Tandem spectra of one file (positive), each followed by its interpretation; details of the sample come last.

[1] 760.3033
205.086 100 C12H13O3+
265.107 42 C14H17O5+
235.097 26 C13H15O4+
217.086 23 C13H13O3+
167.071 17 C9H11O3+
173.060 16 C11H9O2+
401.160 12 C22H25O7+
383.148 12 C22H23O6+
247.097 6 C14H15O4+
320.048 5
219.102 5 C13H15O3+
331.116 4
330.110 4
190.061 4
223.097 4
180.086 3
319.042 3
144.145 3
473.216 3
203.071 3 C12H11O3+
232.185 3
196.772 3
Neutral formula C34H46O18 ([M+NH4]+); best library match Eleutheroside E, SMILES COc1cc(C2OCC3C(c4cc(OC)c(OC5OC(CO)C(O)C(O)C5O)c(OC)c4)OCC23)cc(OC)c1OC1OC(CO)C(O)C(O)C1O. Regioisomers cannot be ruled out by MS2. Eluted at 241 s.

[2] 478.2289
107.049 100 C7H7O+
149.096 85 C10H13O+
115.039 60 C5H7O3+
97.029 52 C5H5O2+
85.029 42 C4H5O2+
73.029 41 C3H5O2+
145.050 32 C6H9O4+
127.039 23 C6H7O3+
215.106 22 C14H15O2+
133.049 21 C5H9O4+
233.117 17 C14H17O3+
275.128 14
149.060 13 C9H9O2+
69.034 13 C4H5O+
173.060 13 C11H9O2+
163.060 11 C6H11O5+
259.082 11 C11H15O7+
150.076 10 C5H12NO4+
233.082 10 C13H13O4+
57.034 10
173.096 9 C12H13O+
241.071 8 C11H13O6+
[M+NH4]+, C21H32O11, CC(CCc1ccc(O)cc1)OC1OC(COC2OC(CO)C(O)C2O)C(O)C(O)C1O, 4-(4-Hydroxyphenyl)-2-butanyl 6-O-[(4xi)-alpha-L-threo-pentofuranosyl]-beta-D-glucopyranoside [level 2] Ambiguous: CC(CCc1ccc(O)cc1)OC1OC(COC2OCC(O)(CO)C2O)C(O)C(O)C1O fits too. Eluted at 243 s.

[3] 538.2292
137.060 100 C8H9O2+
311.127 49 C19H19O4+
175.075 34 C11H11O2+
161.060 22 C10H9O2+
279.102 19 C18H15O3+
323.128 11
329.138 11 C19H21O5+
341.139 10 C20H21O5+
227.165 10
187.075 10 C12H11O2+
209.154 9
251.107 9 C17H15O2+
193.087 7 C11H13O3+
85.029 7 C4H5O2+
205.086 6 C12H13O3+
291.100 6
179.071 5
191.144 5
514.846 5
511.497 4
199.074 4
391.937 4
Tentative: Dehydrodiconiferyl alcohol 4-O-beta-D-glucopyranoside (C26H32O11, [M+NH4]+), O(c1ccc(C2Oc3c(OC)cc(C=CCO)cc3C2CO)cc1OC)C1OC(CO)C(O)C(O)C1O, or a close isomer. Eluted at 246 s.

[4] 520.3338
89.060 100 C4H9O2+ (piece *CCOCCO)
133.086 87 C6H13O3+ (piece *CCOCCOCCO)
177.112 26 C8H17O4+ (piece *CCOCCOCCOCCO)
503.306 13 C22H47O12+ (NH3 lost)
87.045 7 C4H7O2+
131.070 6 C6H11O3+
221.139 4 C10H21O5+ (piece *CCOCCOCCOCCOCCO)
459.281 2
283.175 2
175.096 2 C8H15O4+
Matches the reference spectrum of undecaethylene glycol. Formula C22H46O12, ion [M+NH4]+, structure OCCOCCOCCOCCOCCOCCOCCOCCOCCOCCOCCO. Eluted at 247 s.

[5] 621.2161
621.216 100 precursor
459.165 28 C24H27O9+
381.115 19 C16H22NaO9+
395.131 16 C17H24NaO9+
232.071 14 C11H13NaO4+•
205.047 7 C9H10NaO4+
249.074 5 C11H14NaO5+
411.129 3 C19H23O10+
591.208 2
367.102 2 C17H19O9+
185.042 1
344.122 1
393.112 1
343.676 1
233.079 1
Ion C28H38NaO14+, likely [M+Na]+ of C28H38O14; structure open. Estimated probability 0.99. Eluted at 250 s.
Structure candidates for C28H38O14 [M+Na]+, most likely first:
- 44% COc1cc(C=CCO)cc(OC)c1OC(CO)C(O)c1cc(OC)c(OC2OC(CO)C(O)C(O)C2O)c(OC)c1
- 4% COc1cc(C(O)C(COC2OC(CO)C(O)C(O)C2O)Oc2c(OC)cc(CC=CO)cc2OC)cc(OC)c1O
- 4% COc1cc(OC(CO)C(O)c2cc(OC)c(OC3OC(CO)C(O)C(O)C3O)c(OC)c2)c(OC)cc1C=CCO
- 48% something else

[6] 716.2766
191.070 100 C11H11O3+
175.075 68 C11H11O2+
251.092 36 C13H15O5+
221.081 33 C12H13O4+
137.059 28 C8H9O2+
153.055 22 C8H9O3+
203.070 21 C12H11O3+
205.086 20 C12H13O3+
357.134 20 C20H21O6+
339.123 17 C20H19O5+
327.123 15 C19H19O5+
187.076 13 C12H11O2+
235.097 13 C13H15O4+
85.029 11 C4H5O2+
145.049 10 C6H9O4+
286.082 10
233.081 6 C13H13O4+
307.096 6 C19H15O4+
287.091 6
711.553 5
311.957 5
666.812 5
Ion C32H46NO17+, likely [M+NH4]+ of C32H42O17; structure open. Estimated probability 1.00. Eluted at 251 s.
Structure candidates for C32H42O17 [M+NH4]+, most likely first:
- 14% COc1cc(C2OCC3C(c4cc(O)c(OC5OC(CO)C(O)C(O)C5O)c(OC)c4)OCC23)ccc1OC1OC(CO)C(O)C(O)C1O (in silico)
- 6% COc1cc(C2OCC3(O)C(c4ccc(OC5OC(CO)C(O)C(O)C5O)c(OC)c4)OCC23)ccc1OC1OC(CO)C(O)C(O)C1O
- 3% COc1cc(C2OCC3C(c4ccc(OOC5OC(CO)C(O)C(O)C5OC5OC(CO)C(O)C(O)C5O)c(OC)c4)OCC23)ccc1O
- 77% something else

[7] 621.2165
621.216 100 precursor
459.164 27 C24H27O9+
381.116 20 C16H22NaO9+
395.132 17 C17H24NaO9+
232.071 12 C11H13NaO4+•
205.047 7 C9H10NaO4+
249.074 5 C11H14NaO5+
411.130 4 C19H23O10+
185.043 2
297.076 2 C17H13O5+
145.855 1
311.177 1
97.108 1
Ion C28H38NaO14+, likely [M+Na]+ of C28H38O14; structure open. Likely class: Lignan glycosides. Estimated probability 0.99. Eluted at 251 s.
Structure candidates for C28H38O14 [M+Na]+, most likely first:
- 44% COc1cc(C=CCO)cc(OC)c1OC(CO)C(O)c1cc(OC)c(OC2OC(CO)C(O)C(O)C2O)c(OC)c1
- 4% COc1cc(C(O)C(COC2OC(CO)C(O)C(O)C2O)Oc2c(OC)cc(CC=CO)cc2OC)cc(OC)c1O
- 4% COc1cc(OC(CO)C(O)c2cc(OC)c(OC3OC(CO)C(O)C(O)C3O)c(OC)c2)c(OC)cc1C=CCO
- 48% something else

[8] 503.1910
137.060 100 C8H9O2+
311.128 49 C19H19O4+
175.075 36 C11H11O2+
279.102 24 C18H15O3+
161.060 23 C10H9O2+
323.128 18 C20H19O4+
251.107 16 C17H15O2+
291.101 16 C19H15O3+
187.075 13 C12H11O2+
199.075 10 C13H11O2+
85.029 8 C4H5O2+
219.082 3
263.107 3
247.076 3
259.075 2
280.109 2
179.070 2
231.082 2
189.090 2
Ion formula C26H31O10+; adduct and structure open. Estimated probability 1.00. Eluted at 253 s.

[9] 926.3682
369.133 100 C21H21O6+
339.123 41 C20H19O5+
387.143 35 C21H23O7+
351.123 33 C21H19O5+
337.108 33 C20H17O5+
167.070 26 C9H11O3+
191.070 20 C11H11O3+
357.133 18 C20H21O6+
153.054 14 C8H9O3+
307.096 12 C19H15O4+
319.098 12
151.039 10 C8H7O3+
341.137 9
137.060 8 C8H9O2+
353.138 8 C21H21O5+
175.076 7 C11H11O2+
193.086 7 C11H13O3+
269.207 6
209.120 6
523.636 5
147.045 5 C9H7O2+
107.050 5 C7H7O+
Ion C43H60NO21+, likely [M+NH4]+ of C43H56O21; structure open. Estimated probability 0.92. Eluted at 253 s.

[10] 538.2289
137.060 100 C8H9O2+
311.128 56 C19H19O4+
175.075 38 C11H11O2+
161.060 25 C10H9O2+
279.101 21 C18H15O3+
323.128 19
341.138 16 C20H21O5+
187.076 10 C12H11O2+
329.138 9 C19H21O5+
251.106 8 C17H15O2+
193.086 7 C11H13O3+
291.101 6 C19H15O3+
149.059 6 C9H9O2+
205.086 6 C12H13O3+
85.029 4 C4H5O2+
199.075 3 C13H11O2+
247.074 2
Dehydrodiconiferyl alcohol 4-O-beta-D-glucopyranoside, C26H32O11, [M+NH4]+, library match (level 2). SMILES COc1cc(C2Oc3c(OC)cc(C=CCO)cc3C2CO)ccc1OC1OC(CO)C(O)C(O)C1O Regioisomers cannot be ruled out by MS2. Eluted at 254 s.

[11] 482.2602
153.127 100 C10H17O+
135.117 18 C10H15+
115.039 15 C5H7O3+
97.029 10 C5H5O2+
73.029 8 C3H5O2+
315.180 7 C16H27O6+
145.049 7 C6H9O4+
85.029 6 C4H5O2+
93.070 6 C7H9+
133.050 5 C5H9O4+
127.039 5 C6H7O3+
125.133 4 C9H17+
107.086 4 C8H11+
71.050 4
295.103 3
165.128 3
163.061 3
259.080 3
241.071 2
57.034 2
69.034 2
81.070 2
Ion C21H40NO11+, likely [M+NH4]+ of C21H36O11; structure open. Estimated probability 0.98. Eluted at 261 s.

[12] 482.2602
153.127 100 C10H17O+
135.117 41 C10H15+
171.138 25 C10H19O2+
115.039 14 C5H7O3+
97.029 12 C5H5O2+
73.029 11 C3H5O2+
85.029 9 C4H5O2+
441.247 9
107.086 9 C8H11+
145.050 9 C6H9O4+
93.070 8 C7H9+
133.050 7 C5H9O4+
109.102 6 C8H13+
315.179 5
127.039 5 C6H7O3+
81.071 4 C6H9+
125.132 4
165.128 4
69.034 4
97.065 3
95.086 3
69.071 3
Ion C21H40NO11+, likely [M+NH4]+ of C21H36O11; structure open. Estimated probability 0.96. Eluted at 263 s.

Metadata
Organism or sample type: Squamellaria kajewskii
Mass spectrometer: Orbitrap Fusion
Material: leaf
Setting: botanical garden, adult live plants
Title: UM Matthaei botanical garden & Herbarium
